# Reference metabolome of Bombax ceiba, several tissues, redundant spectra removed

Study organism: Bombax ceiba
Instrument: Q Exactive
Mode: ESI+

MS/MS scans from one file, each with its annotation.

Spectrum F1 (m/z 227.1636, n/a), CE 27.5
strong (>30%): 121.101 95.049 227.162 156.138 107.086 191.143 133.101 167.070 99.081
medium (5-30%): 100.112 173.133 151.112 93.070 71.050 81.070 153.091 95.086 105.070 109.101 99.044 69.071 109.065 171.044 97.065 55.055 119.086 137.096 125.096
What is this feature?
Ion C13H23O3+, likely [M+H]+ of C13H22O3; structure open.
Assigned peaks: 55.055 C4H7+; 69.071 C5H9+; 71.050 C4H7O+; 81.070 C6H9+; 93.070 C7H9+; 95.049 C6H7O+; 95.086 C7H11+; 97.065 C6H9O+; 99.044 C5H7O2+; 99.081 C6H11O+; 105.070 C8H9+; 107.086 C8H11+; 109.065 C7H9O+; 109.101 C8H13+; 119.086 C9H11+; 121.101 C9H13+; 125.096 C8H13O+; 133.101 C10H13+ (C3H10O3 lost); 137.096 C9H13O+ (C4H10O2 lost); 151.112 C10H15O+ (C3H8O2 lost); 153.091 C9H13O2+ (C4H10O lost); 173.133 C13H17+ (3 H2O lost); 191.143 C13H19O+ (2 H2O lost); 227.162 C13H23O3+ precursor

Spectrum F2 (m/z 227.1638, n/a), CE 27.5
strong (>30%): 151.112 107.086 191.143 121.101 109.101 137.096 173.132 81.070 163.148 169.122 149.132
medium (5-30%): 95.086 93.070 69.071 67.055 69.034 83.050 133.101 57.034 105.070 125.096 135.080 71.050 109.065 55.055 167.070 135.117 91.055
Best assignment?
Ion C13H23O3+, likely [M+H]+ of C13H22O3; structure open.
Assigned peaks: 55.055 C4H7+; 57.034 C3H5O+; 67.055 C5H7+; 69.034 C4H5O+; 69.071 C5H9+; 71.050 C4H7O+; 81.070 C6H9+; 83.050 C5H7O+; 91.055 C7H7+; 93.070 C7H9+; 95.086 C7H11+; 105.070 C8H9+; 107.086 C8H11+; 109.065 C7H9O+; 109.101 C8H13+; 121.101 C9H13+; 125.096 C8H13O+; 133.101 C10H13+ (C3H10O3 lost); 135.117 C10H15+ (C3H8O3 lost); 137.096 C9H13O+ (C4H10O2 lost); 149.132 C11H17+ (C2H6O3 lost); 151.112 C10H15O+ (C3H8O2 lost); 163.148 C12H19+ (CH2O2 + H2O lost); 169.122 C10H17O2+ (C3H6O lost); 173.132 C13H17+ (3 H2O lost); 191.143 C13H19O+ (2 H2O lost)

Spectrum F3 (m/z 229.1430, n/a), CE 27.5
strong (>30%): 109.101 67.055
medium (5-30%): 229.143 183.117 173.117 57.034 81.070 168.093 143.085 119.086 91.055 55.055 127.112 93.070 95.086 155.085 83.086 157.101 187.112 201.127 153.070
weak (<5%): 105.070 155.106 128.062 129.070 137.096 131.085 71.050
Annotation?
Ion C12H21O4+, likely [M+H]+ of C12H20O4; structure open.
Assigned peaks: 55.055 C4H7+; 57.034 C3H5O+; 67.055 C5H7+; 71.050 C4H7O+; 81.070 C6H9+; 83.086 C6H11+; 91.055 C7H7+; 93.070 C7H9+; 95.086 C7H11+; 105.070 C8H9+; 109.101 C8H13+; 119.086 C9H11+; 127.112 C8H15O+; 129.070 C10H9+; 131.085 C10H11+ (C2H10O4 lost); 137.096 C9H13O+ (C3H8O3 lost); 143.085 C11H11+ (CH10O4 lost); 155.106 C9H15O2+ (C3H6O2 lost); 157.101 C12H13+ (H8O4 lost); 173.117 C9H17O3+ (C3H4O lost); 229.143 C12H21O4+ precursor

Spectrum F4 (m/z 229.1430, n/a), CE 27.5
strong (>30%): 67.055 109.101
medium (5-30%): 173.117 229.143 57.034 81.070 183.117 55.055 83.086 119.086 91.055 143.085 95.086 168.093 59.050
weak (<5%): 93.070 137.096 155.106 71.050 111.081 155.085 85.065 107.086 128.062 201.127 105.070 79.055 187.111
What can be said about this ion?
Ion C12H21O4+, likely [M+H]+ of C12H20O4; structure open.
Assigned peaks: 55.055 C4H7+; 57.034 C3H5O+; 59.050 C3H7O+; 67.055 C5H7+; 81.070 C6H9+; 83.086 C6H11+; 91.055 C7H7+; 93.070 C7H9+; 95.086 C7H11+; 109.101 C8H13+; 119.086 C9H11+; 137.096 C9H13O+ (C3H8O3 lost); 143.085 C11H11+ (CH10O4 lost); 173.117 C9H17O3+ (C3H4O lost); 229.143 C12H21O4+ precursor

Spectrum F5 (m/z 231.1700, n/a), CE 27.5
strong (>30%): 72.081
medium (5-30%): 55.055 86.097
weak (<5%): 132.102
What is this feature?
Ion C11H23N2O3+, likely [M+H]+ of C11H22N2O3; structure open. Class: Carboxylic acids and derivatives.
Chance of each structure for C11H22N2O3 [M+H]+: Valylleucine, CC(C)CC(NC(=O)C(N)C(C)C)C(=O)O, p=8%; ValylIsoleucine, CCC(C)C(NC(=O)C(N)C(C)C)C(=O)O, p=5%; none of these, p=87%
Assigned peaks: 55.055 C4H7+; 72.081 C4H10N+; 86.097 C5H12N+

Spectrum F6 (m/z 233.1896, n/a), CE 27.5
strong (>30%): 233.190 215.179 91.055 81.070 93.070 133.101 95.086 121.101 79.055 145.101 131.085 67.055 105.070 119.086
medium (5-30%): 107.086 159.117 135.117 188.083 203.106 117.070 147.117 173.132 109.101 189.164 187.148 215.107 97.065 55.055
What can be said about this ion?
The ion is C16H25O+.
Assigned peaks: 55.055 C4H7+; 67.055 C5H7+; 79.055 C6H7+; 81.070 C6H9+; 91.055 C7H7+; 93.070 C7H9+; 95.086 C7H11+; 97.065 C6H9O+; 105.070 C8H9+; 107.086 C8H11+; 109.101 C8H13+; 117.070 C9H9+; 119.086 C9H11+; 121.101 C9H13+; 131.085 C10H11+; 133.101 C10H13+; 135.117 C10H15+ (C6H10O lost); 145.101 C11H13+ (C5H12O lost); 147.117 C11H15+ (C5H10O lost); 159.117 C12H15+ (C4H10O lost); 173.132 C13H17+ (C3H8O lost); 187.148 C14H19+ (C2H6O lost); 189.164 C14H21+ (C2H4O lost); 215.179 C16H23+ (H2O lost); 233.190 C16H25O+ precursor

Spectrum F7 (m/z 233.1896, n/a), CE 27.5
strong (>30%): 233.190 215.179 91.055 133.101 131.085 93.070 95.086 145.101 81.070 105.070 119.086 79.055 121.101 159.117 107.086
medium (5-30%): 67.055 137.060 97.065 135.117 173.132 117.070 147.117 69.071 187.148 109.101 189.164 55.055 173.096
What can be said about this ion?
The ion is C16H25O+.
Assigned peaks: 55.055 C4H7+; 67.055 C5H7+; 69.071 C5H9+; 79.055 C6H7+; 81.070 C6H9+; 91.055 C7H7+; 93.070 C7H9+; 95.086 C7H11+; 97.065 C6H9O+; 105.070 C8H9+; 107.086 C8H11+; 109.101 C8H13+; 117.070 C9H9+; 119.086 C9H11+; 121.101 C9H13+; 131.085 C10H11+; 133.101 C10H13+; 135.117 C10H15+ (C6H10O lost); 145.101 C11H13+ (C5H12O lost); 147.117 C11H15+ (C5H10O lost); 159.117 C12H15+ (C4H10O lost); 173.132 C13H17+ (C3H8O lost); 187.148 C14H19+ (C2H6O lost); 189.164 C14H21+ (C2H4O lost); 215.179 C16H23+ (H2O lost); 233.190 C16H25O+ precursor

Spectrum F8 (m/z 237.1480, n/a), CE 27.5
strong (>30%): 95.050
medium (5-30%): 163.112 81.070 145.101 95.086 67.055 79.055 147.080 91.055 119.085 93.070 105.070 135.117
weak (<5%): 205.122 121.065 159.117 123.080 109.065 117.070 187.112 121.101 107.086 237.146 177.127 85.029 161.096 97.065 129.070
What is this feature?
The ion is C14H21O3+.
Assigned peaks: 67.055 C5H7+; 79.055 C6H7+; 81.070 C6H9+; 91.055 C7H7+; 93.070 C7H9+; 95.050 C6H7O+; 95.086 C7H11+; 105.070 C8H9+; 109.065 C7H9O+; 117.070 C9H9+; 119.085 C9H11+; 121.065 C8H9O+; 123.080 C8H11O+; 135.117 C10H15+; 145.101 C11H13+ (C3H8O3 lost); 147.080 C10H11O+ (C4H10O2 lost); 159.117 C12H15+ (C2H6O3 lost); 163.112 C11H15O+ (C3H6O2 lost); 187.112 C13H15O+ (CH6O2 lost); 205.122 C13H17O2+ (CH4O lost); 237.146 C14H21O3+ precursor

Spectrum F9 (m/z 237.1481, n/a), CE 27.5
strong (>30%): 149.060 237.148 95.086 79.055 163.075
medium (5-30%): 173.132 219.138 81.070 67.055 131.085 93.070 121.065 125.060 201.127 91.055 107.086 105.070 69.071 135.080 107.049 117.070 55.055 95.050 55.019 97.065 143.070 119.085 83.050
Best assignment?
Ion C14H21O3+, likely [M+H]+ of C14H20O3; structure open.
Assigned peaks: 55.019 C3H3O+; 55.055 C4H7+; 67.055 C5H7+; 69.071 C5H9+; 79.055 C6H7+; 81.070 C6H9+; 83.050 C5H7O+; 91.055 C7H7+; 93.070 C7H9+; 95.050 C6H7O+; 95.086 C7H11+; 97.065 C6H9O+; 105.070 C8H9+; 107.049 C7H7O+; 107.086 C8H11+; 117.070 C9H9+; 119.085 C9H11+; 121.065 C8H9O+; 125.060 C7H9O2+; 131.085 C10H11+; 135.080 C9H11O+; 143.070 C7H11O3+ (C7H10 lost); 149.060 C9H9O2+ (C5H12O lost); 163.075 C10H11O2+ (C4H10O lost); 173.132 C13H17+ (CH2O2 + H2O lost); 201.127 C14H17O+ (2 H2O lost); 219.138 C14H19O2+ (H2O lost); 237.148 C14H21O3+ precursor

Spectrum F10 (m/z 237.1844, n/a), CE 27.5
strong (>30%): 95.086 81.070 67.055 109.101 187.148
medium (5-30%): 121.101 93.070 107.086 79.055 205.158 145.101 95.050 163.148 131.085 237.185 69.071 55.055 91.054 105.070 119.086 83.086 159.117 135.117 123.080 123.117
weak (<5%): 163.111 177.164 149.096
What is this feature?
The ion is C15H25O2+.
Assigned peaks: 55.055 C4H7+; 67.055 C5H7+; 69.071 C5H9+; 79.055 C6H7+; 81.070 C6H9+; 83.086 C6H11+; 91.054 C7H7+; 93.070 C7H9+; 95.050 C6H7O+; 95.086 C7H11+; 105.070 C8H9+; 107.086 C8H11+; 109.101 C8H13+; 119.086 C9H11+; 121.101 C9H13+; 123.080 C8H11O+; 123.117 C9H15+; 135.117 C10H15+; 149.096 C10H13O+ (C5H12O lost); 159.117 C12H15+ (C3H10O2 lost); 163.111 C11H15O+ (C4H10O lost); 163.148 C12H19+ (C3H6O2 lost); 177.164 C13H21+ (C2H4O2 lost); 187.148 C14H19+ (CH6O2 lost); 205.158 C14H21O+ (CH4O lost); 237.185 C15H25O2+ precursor

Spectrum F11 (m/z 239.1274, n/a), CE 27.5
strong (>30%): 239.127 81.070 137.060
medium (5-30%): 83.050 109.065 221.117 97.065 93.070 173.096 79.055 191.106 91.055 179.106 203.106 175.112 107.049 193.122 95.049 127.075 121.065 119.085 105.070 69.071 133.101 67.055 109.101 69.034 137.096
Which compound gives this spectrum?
Ion C13H19O4+, likely [M+H]+ of C13H18O4; structure open.
Assigned peaks: 67.055 C5H7+; 69.034 C4H5O+; 69.071 C5H9+; 79.055 C6H7+; 81.070 C6H9+; 83.050 C5H7O+; 91.055 C7H7+; 93.070 C7H9+; 95.049 C6H7O+; 97.065 C6H9O+; 105.070 C8H9+; 107.049 C7H7O+; 109.065 C7H9O+; 109.101 C8H13+; 119.085 C9H11+; 121.065 C8H9O+; 127.075 C7H11O2+; 133.101 C10H13+; 137.060 C8H9O2+; 137.096 C9H13O+; 173.096 C12H13O+ (CH6O3 lost); 175.112 C12H15O+ (CH2O2 + H2O lost); 179.106 C11H15O2+ (C2H4O2 lost); 191.106 C12H15O2+ (CH4O2 lost); 193.122 C12H17O2+ (CH2O2 lost); 203.106 C13H15O2+ (2 H2O lost); 221.117 C13H17O3+ (H2O lost); 239.127 C13H19O4+ precursor

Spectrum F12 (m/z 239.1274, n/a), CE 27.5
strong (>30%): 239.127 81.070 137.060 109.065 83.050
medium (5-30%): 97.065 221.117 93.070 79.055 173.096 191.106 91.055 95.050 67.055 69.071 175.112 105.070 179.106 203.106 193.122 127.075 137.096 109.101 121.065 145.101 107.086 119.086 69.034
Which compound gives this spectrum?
Ion C13H19O4+, likely [M+H]+ of C13H18O4; structure open.
Assigned peaks: 67.055 C5H7+; 69.034 C4H5O+; 69.071 C5H9+; 79.055 C6H7+; 81.070 C6H9+; 83.050 C5H7O+; 91.055 C7H7+; 93.070 C7H9+; 95.050 C6H7O+; 97.065 C6H9O+; 105.070 C8H9+; 107.086 C8H11+; 109.065 C7H9O+; 109.101 C8H13+; 119.086 C9H11+; 121.065 C8H9O+; 127.075 C7H11O2+; 137.060 C8H9O2+; 137.096 C9H13O+; 145.101 C11H13+ (C2H6O4 lost); 173.096 C12H13O+ (CH6O3 lost); 175.112 C12H15O+ (CH2O2 + H2O lost); 179.106 C11H15O2+ (C2H4O2 lost); 191.106 C12H15O2+ (CH4O2 lost); 193.122 C12H17O2+ (CH2O2 lost); 203.106 C13H15O2+ (2 H2O lost); 221.117 C13H17O3+ (H2O lost); 239.127 C13H19O4+ precursor

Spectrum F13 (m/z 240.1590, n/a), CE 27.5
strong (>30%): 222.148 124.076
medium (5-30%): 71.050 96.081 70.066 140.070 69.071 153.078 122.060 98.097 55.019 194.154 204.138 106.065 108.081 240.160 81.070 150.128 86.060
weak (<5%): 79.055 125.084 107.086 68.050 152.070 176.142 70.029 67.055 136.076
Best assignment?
Ion C13H22NO3+, likely [M+H]+ of C13H21NO3; structure open.
Assigned peaks: 55.019 C3H3O+; 68.050 C4H6N+; 69.071 C5H9+; 70.066 C4H8N+; 71.050 C4H7O+; 79.055 C6H7+; 81.070 C6H9+; 86.060 C4H8NO+; 96.081 C6H10N+; 98.097 C6H12N+; 106.065 C7H8N+; 107.086 C8H11+; 108.081 C7H10N+; 122.060 C7H8NO+; 124.076 C7H10NO+; 140.070 C7H10NO2+; 150.128 C10H16N+ (C3H6O3 lost); 152.070 C8H10NO2+ (C5H12O lost); 153.078 C8H11NO2+•; 194.154 C12H20NO+ (CH2O2 lost); 204.138 C13H18NO+ (2 H2O lost); 222.148 C13H20NO2+ (H2O lost); 240.160 C13H22NO3+ precursor

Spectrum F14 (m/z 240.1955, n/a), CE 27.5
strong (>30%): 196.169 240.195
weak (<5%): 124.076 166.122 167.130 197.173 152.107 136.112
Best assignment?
The ion is C14H26NO2+.
Assigned peaks: 124.076 C7H10NO+; 166.122 C10H16NO+ (C4H10O lost); 196.169 C12H22NO+ (C2H4O lost); 240.195 C14H26NO2+ precursor

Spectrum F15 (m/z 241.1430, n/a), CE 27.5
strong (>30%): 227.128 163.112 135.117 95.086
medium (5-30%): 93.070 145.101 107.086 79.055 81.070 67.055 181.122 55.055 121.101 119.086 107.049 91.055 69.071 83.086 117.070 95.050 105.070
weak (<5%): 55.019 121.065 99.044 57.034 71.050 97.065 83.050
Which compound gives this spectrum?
Ion C13H21O4+, likely [M+H]+ of C13H20O4; structure open.
Assigned peaks: 55.019 C3H3O+; 55.055 C4H7+; 67.055 C5H7+; 69.071 C5H9+; 79.055 C6H7+; 81.070 C6H9+; 83.086 C6H11+; 91.055 C7H7+; 93.070 C7H9+; 95.050 C6H7O+; 95.086 C7H11+; 105.070 C8H9+; 107.049 C7H7O+; 107.086 C8H11+; 117.070 C9H9+; 119.086 C9H11+; 121.065 C8H9O+; 121.101 C9H13+; 135.117 C10H15+; 145.101 C11H13+ (C2H8O4 lost); 163.112 C11H15O+ (C2H6O3 lost); 181.122 C11H17O2+ (C2H4O2 lost); 227.128 C12H19O4+ (CH2 lost)

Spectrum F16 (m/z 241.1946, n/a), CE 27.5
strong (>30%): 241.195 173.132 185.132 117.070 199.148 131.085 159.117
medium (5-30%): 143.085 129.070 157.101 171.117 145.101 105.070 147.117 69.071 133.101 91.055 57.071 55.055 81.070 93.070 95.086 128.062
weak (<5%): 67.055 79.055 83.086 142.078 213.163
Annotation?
The ion is C18H25+.
Assigned peaks: 55.055 C4H7+; 57.071 C4H9+; 67.055 C5H7+; 69.071 C5H9+; 79.055 C6H7+; 81.070 C6H9+; 83.086 C6H11+; 91.055 C7H7+; 93.070 C7H9+; 95.086 C7H11+; 105.070 C8H9+; 117.070 C9H9+; 128.062 C10H8+•; 129.070 C10H9+; 131.085 C10H11+; 133.101 C10H13+; 142.078 C11H10+•; 143.085 C11H11+ (C7H14 lost); 145.101 C11H13+ (C7H12 lost); 147.117 C11H15+ (C7H10 lost); 157.101 C12H13+ (C6H12 lost); 159.117 C12H15+ (C6H10 lost); 171.117 C13H15+ (C5H10 lost); 173.132 C13H17+ (C5H8 lost); 185.132 C14H17+ (C4H8 lost); 199.148 C15H19+ (C3H6 lost); 213.163 C16H21+ (C2H4 lost); 241.195 C18H25+ precursor

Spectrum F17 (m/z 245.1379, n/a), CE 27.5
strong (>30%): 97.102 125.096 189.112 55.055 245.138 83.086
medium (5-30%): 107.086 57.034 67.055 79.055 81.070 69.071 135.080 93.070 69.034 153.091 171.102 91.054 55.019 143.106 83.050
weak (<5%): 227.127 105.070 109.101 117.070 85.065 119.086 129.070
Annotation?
The ion is C12H21O5+.
Assigned peaks: 55.019 C3H3O+; 55.055 C4H7+; 57.034 C3H5O+; 67.055 C5H7+; 69.034 C4H5O+; 69.071 C5H9+; 79.055 C6H7+; 81.070 C6H9+; 83.050 C5H7O+; 83.086 C6H11+; 91.054 C7H7+; 93.070 C7H9+; 97.102 C7H13+; 107.086 C8H11+; 125.096 C8H13O+; 135.080 C9H11O+; 143.106 C8H15O2+; 153.091 C9H13O2+ (C3H8O3 lost); 171.102 C9H15O3+ (C3H6O2 lost); 189.112 C9H17O4+ (C3H4O lost); 245.138 C12H21O5+ precursor

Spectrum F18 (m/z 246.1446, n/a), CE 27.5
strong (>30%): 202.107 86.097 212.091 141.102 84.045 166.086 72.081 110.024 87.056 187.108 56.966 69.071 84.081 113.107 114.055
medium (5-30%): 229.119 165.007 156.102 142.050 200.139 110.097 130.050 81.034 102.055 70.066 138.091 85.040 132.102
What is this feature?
Ion C10H20N3O4+, likely [M+H]+ of C10H19N3O4; structure open. Class: Carboxylic acids and derivatives.
Chance of each structure for C10H19N3O4 [M+H]+: Asn-Leu, CC(C)CC(NC(=O)C(N)CC(N)=O)C(=O)O, p=8%; Asparaginyl-Isoleucine, CCC(C)C(NC(=O)C(N)CC(N)=O)C(=O)O, p=4%; none of these, p=88%
Assigned peaks: 69.071 C5H9+; 70.066 C4H8N+; 72.081 C4H10N+; 81.034 C5H5O+; 84.045 C4H6NO+; 84.081 C5H10N+; 85.040 C3H5N2O+; 86.097 C5H12N+; 87.056 C3H7N2O+; 102.055 C4H8NO2+; 110.024 C5H4NO2+; 110.097 C7H12N+; 113.107 C6H13N2+; 114.055 C5H8NO2+; 130.050 C5H8NO3+; 132.102 C6H14NO2+; 138.091 C8H12NO+; 141.102 C7H13N2O+; 142.050 C6H8NO3+; 156.102 C8H14NO2+ (C2H6N2O2 lost); 166.086 C9H12NO2+ (CH8N2O2 lost); 187.108 C8H15N2O3+ (C2H5NO lost); 200.139 C9H18N3O2+ (CH2O2 lost); 202.107 C9H16NO4+ (CH4N2 lost); 229.119 C10H17N2O4+ (NH3 lost)

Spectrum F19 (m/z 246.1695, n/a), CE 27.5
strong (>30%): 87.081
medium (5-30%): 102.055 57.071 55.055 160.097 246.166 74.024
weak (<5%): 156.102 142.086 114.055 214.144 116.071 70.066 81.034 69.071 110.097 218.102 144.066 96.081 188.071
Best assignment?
The ion is C12H24NO4+. Class: Carboxylic acids and derivatives.
Assigned peaks: 55.055 C4H7+; 57.071 C4H9+; 74.024 C2H4NO2+; 87.081 C5H11O+; 102.055 C4H8NO2+; 142.086 C7H12NO2+; 156.102 C8H14NO2+ (C4H10O2 lost); 160.097 C7H14NO3+ (C5H10O lost)

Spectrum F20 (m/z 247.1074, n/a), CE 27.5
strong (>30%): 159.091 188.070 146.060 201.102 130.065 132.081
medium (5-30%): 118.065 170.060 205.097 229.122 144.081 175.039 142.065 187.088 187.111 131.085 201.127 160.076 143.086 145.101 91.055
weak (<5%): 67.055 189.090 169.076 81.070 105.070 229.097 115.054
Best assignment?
Putatively N-Acetyltryptophan (C13H14N2O3, [M+H]+): CC(=O)NC(Cc1c[nH]c2ccccc12)C(=O)O. Compound class: Organic acids and derivatives / Carboxylic acids and derivatives.
Assigned peaks: 115.054 C9H7+; 118.065 C8H8N+; 130.065 C9H8N+ indolylmethyl (quinolinium); 132.081 C9H10N+; 142.065 C10H8N+; 144.081 C10H10N+; 146.060 C9H8NO+; 159.091 C10H11N2+ tryptophan immonium; 160.076 C10H10NO+ (C3H5NO2 lost); 169.076 C11H9N2+ (C2H6O3 lost); 170.060 C11H8NO+ (C2H7NO2 lost); 188.070 C11H10NO2+ (C2H5NO lost); 201.102 C12H13N2O+ (CH2O2 lost); 205.097 C11H13N2O2+ (C2H2O lost); 229.097 C13H13N2O2+ (H2O lost)

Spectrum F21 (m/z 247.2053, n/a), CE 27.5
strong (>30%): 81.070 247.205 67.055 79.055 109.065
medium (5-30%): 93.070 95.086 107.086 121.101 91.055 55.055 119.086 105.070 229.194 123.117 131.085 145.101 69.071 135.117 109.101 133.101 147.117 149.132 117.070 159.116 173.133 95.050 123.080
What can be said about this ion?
The ion is C17H27O+.
Assigned peaks: 55.055 C4H7+; 67.055 C5H7+; 69.071 C5H9+; 79.055 C6H7+; 81.070 C6H9+; 91.055 C7H7+; 93.070 C7H9+; 95.050 C6H7O+; 95.086 C7H11+; 105.070 C8H9+; 107.086 C8H11+; 109.065 C7H9O+; 109.101 C8H13+; 117.070 C9H9+; 119.086 C9H11+; 121.101 C9H13+; 123.080 C8H11O+; 123.117 C9H15+; 131.085 C10H11+; 133.101 C10H13+; 135.117 C10H15+; 145.101 C11H13+; 147.117 C11H15+; 149.132 C11H17+ (C6H10O lost); 159.116 C12H15+ (C5H12O lost); 173.133 C13H17+ (C4H10O lost); 229.194 C17H25+ (H2O lost); 247.205 C17H27O+ precursor

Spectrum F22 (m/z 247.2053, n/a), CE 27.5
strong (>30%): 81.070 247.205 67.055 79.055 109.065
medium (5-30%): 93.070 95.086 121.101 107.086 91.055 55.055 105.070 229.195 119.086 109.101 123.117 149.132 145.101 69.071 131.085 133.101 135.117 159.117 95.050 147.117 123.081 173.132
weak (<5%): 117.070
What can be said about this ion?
The ion is C17H27O+.
Assigned peaks: 55.055 C4H7+; 67.055 C5H7+; 69.071 C5H9+; 79.055 C6H7+; 81.070 C6H9+; 91.055 C7H7+; 93.070 C7H9+; 95.050 C6H7O+; 95.086 C7H11+; 105.070 C8H9+; 107.086 C8H11+; 109.065 C7H9O+; 109.101 C8H13+; 117.070 C9H9+; 119.086 C9H11+; 121.101 C9H13+; 123.081 C8H11O+; 123.117 C9H15+; 131.085 C10H11+; 133.101 C10H13+; 135.117 C10H15+; 145.101 C11H13+; 147.117 C11H15+; 149.132 C11H17+ (C6H10O lost); 159.117 C12H15+ (C5H12O lost); 173.132 C13H17+ (C4H10O lost); 229.195 C17H25+ (H2O lost); 247.205 C17H27O+ precursor
